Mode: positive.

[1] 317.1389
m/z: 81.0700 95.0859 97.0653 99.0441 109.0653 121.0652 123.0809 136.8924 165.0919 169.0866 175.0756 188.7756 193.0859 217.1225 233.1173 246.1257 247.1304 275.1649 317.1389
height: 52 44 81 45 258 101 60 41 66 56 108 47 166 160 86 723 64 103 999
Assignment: Ion formula probably C18H21O5+. Elutes at 5.6 min.
Assigned peaks: 81.0700 C6H9+; 95.0859 C7H11+; 97.0653 C6H9O+; 99.0441 C5H7O2+; 109.0653 C7H9O+; 121.0652 C8H9O+; 165.0919 C10H13O2+; 169.0866 C9H13O3+; 175.0756 C11H11O2+; 193.0859 C11H13O3+; 217.1225 C14H17O2+; 233.1173 C14H17O3+ (loss of C4H4O2); 246.1257 C15H18O3+•; 317.1389 C18H21O5+ (precursor)

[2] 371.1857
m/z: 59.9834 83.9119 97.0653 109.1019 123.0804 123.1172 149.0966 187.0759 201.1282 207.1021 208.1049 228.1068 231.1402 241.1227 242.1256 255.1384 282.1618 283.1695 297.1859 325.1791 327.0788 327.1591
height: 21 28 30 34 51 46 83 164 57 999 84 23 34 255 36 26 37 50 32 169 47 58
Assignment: Ion formula C22H27O5+; adduct and structure open. Elutes at 5.7 min.
Assigned peaks: 123.1172 C9H15+; 149.0966 C10H13O+; 187.0759 C12H11O2+; 201.1282 C14H17O+; 207.1021 C12H15O3+; 241.1227 C16H17O2+; 283.1695 C19H23O2+ (loss of C3H4O3); 327.1591 C20H23O4+ (loss of C2H4O)

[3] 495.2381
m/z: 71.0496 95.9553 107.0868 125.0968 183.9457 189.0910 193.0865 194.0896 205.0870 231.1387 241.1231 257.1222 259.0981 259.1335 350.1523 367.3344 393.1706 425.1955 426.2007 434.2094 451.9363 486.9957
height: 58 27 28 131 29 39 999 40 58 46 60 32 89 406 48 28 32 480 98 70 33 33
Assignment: Formula only (level 4): ion C29H35O7+; adduct uncertain. Elutes at 5.8 min.
Assigned peaks: 71.0496 C4H7O+; 125.0968 C8H13O+; 193.0865 C11H13O3+; 205.0870 C12H13O3+; 231.1387 C15H19O2+; 241.1231 C16H17O2+; 259.0981 C15H15O4+; 259.1335 C16H19O3+; 425.1955 C25H29O6+ (loss of C4H6O)

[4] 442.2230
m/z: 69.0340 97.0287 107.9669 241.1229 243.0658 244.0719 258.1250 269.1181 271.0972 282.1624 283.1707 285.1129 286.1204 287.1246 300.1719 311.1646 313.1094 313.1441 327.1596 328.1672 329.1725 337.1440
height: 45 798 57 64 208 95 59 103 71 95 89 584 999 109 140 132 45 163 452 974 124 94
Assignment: Likely formula C25H28O6 ([M+NH4]+, ion C25H32NO6+). Elutes at 5.8 min.
Assigned peaks: 69.0340 C4H5O+; 97.0287 C5H5O2+; 241.1229 C16H17O2+; 243.0658 C14H11O4+; 269.1181 C17H17O3+; 271.0972 C16H15O4+; 283.1707 C19H23O2+; 285.1129 C17H17O4+; 286.1204 C17H18O4+•; 300.1719 C19H24O3+•; 311.1646 C20H23O3+; 313.1441 C19H21O4+; 327.1596 C20H23O4+; 328.1672 C20H24O4+•; 337.1440 C21H21O4+

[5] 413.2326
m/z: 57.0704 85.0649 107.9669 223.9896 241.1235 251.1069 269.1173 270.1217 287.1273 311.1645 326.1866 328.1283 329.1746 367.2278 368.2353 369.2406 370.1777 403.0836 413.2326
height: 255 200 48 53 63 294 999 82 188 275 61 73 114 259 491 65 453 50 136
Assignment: Ion formula C25H33O5+; adduct and structure open. Elutes at 5.8 min.
Assigned peaks: 57.0704 C4H9+; 85.0649 C5H9O+; 241.1235 C16H17O2+; 251.1069 C17H15O2+; 269.1173 C17H17O3+; 311.1645 C20H23O3+; 329.1746 C20H25O4+ (loss of C5H8O); 367.2278 C24H31O3+ (loss of CH2O2); 368.2353 C24H32O3+•; 370.1777 C22H26O5+•; 413.2326 C25H33O5+ (precursor)

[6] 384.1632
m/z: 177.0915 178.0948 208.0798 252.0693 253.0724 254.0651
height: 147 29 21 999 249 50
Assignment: Likely formula C22H25NO3S ([M+H]+, ion C22H26NO3S+). Elutes at 6.0 min.
Assigned peaks: 177.0915 C11H13O2+; 252.0693 C12H14NO3S+; 254.0651 C15H12NOS+

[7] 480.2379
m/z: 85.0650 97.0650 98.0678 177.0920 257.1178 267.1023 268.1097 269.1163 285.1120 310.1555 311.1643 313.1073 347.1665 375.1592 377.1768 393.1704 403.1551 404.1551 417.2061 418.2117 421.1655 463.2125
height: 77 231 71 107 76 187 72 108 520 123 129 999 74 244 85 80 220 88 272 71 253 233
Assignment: Likely formula C28H30O6 ([M+NH4]+, ion C28H34NO6+). Elutes at 6.1 min.
Assigned peaks: 85.0650 C5H9O+; 97.0650 C6H9O+; 177.0920 C11H13O2+; 257.1178 C16H17O3+; 267.1023 C17H15O3+; 285.1120 C17H17O4+; 311.1643 C20H23O3+; 313.1073 C18H17O5+; 375.1592 C24H23O4+; 377.1768 C24H25O4+; 393.1704 C24H25O5+ (loss of C4H9NO); 403.1551 C25H23O5+ (loss of C3H11NO); 417.2061 C27H29O4+ (loss of CH5NO2); 421.1655 C25H25O6+ (loss of C3H9N); 463.2125 C28H31O6+ (loss of NH3)

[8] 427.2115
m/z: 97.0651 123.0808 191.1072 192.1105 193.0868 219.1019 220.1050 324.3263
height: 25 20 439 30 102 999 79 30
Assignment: Ion formula C25H31O6+; adduct and structure open. Elutes at 6.3 min.
Assigned peaks: 191.1072 C12H15O2+; 193.0868 C11H13O3+; 219.1019 C13H15O3+

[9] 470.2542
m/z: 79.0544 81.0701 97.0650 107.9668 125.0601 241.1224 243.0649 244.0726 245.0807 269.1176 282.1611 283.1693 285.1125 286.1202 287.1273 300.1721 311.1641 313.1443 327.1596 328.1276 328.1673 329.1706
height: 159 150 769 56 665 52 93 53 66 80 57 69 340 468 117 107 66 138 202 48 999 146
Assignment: Likely formula C27H32O6 ([M+NH4]+, ion C27H36NO6+). Elutes at 6.3 min.
Assigned peaks: 79.0544 C6H7+; 81.0701 C6H9+; 97.0650 C6H9O+; 125.0601 C7H9O2+; 241.1224 C16H17O2+; 243.0649 C14H11O4+; 245.0807 C14H13O4+; 269.1176 C17H17O3+; 283.1693 C19H23O2+; 285.1125 C17H17O4+; 286.1202 C17H18O4+•; 300.1721 C19H24O3+•; 311.1641 C20H23O3+; 313.1443 C19H21O4+; 327.1596 C20H23O4+; 328.1673 C20H24O4+•

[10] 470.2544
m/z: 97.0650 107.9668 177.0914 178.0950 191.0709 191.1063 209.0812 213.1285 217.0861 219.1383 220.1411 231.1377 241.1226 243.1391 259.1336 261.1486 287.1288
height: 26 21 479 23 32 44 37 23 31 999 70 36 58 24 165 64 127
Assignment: Likely formula C27H32O6 ([M+NH4]+, ion C27H36NO6+). Elutes at 7.1 min.
Assigned peaks: 177.0914 C11H13O2+; 191.1063 C12H15O2+; 219.1383 C14H19O2+; 241.1226 C16H17O2+; 259.1336 C16H19O3+; 261.1486 C16H21O3+; 287.1288 C17H19O4+

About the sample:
Organism or sample type: Homo sapiens
Acquired on: Q Exactive
Study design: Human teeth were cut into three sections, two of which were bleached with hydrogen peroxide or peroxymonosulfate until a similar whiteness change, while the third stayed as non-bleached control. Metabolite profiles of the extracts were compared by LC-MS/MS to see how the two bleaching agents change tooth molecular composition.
Material: tooth crown (enamel and dentin)
Method: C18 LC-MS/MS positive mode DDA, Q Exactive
Treatment: peroxymonosulfate bleaching
Study: phase 3 300 human teeth samples
Accession: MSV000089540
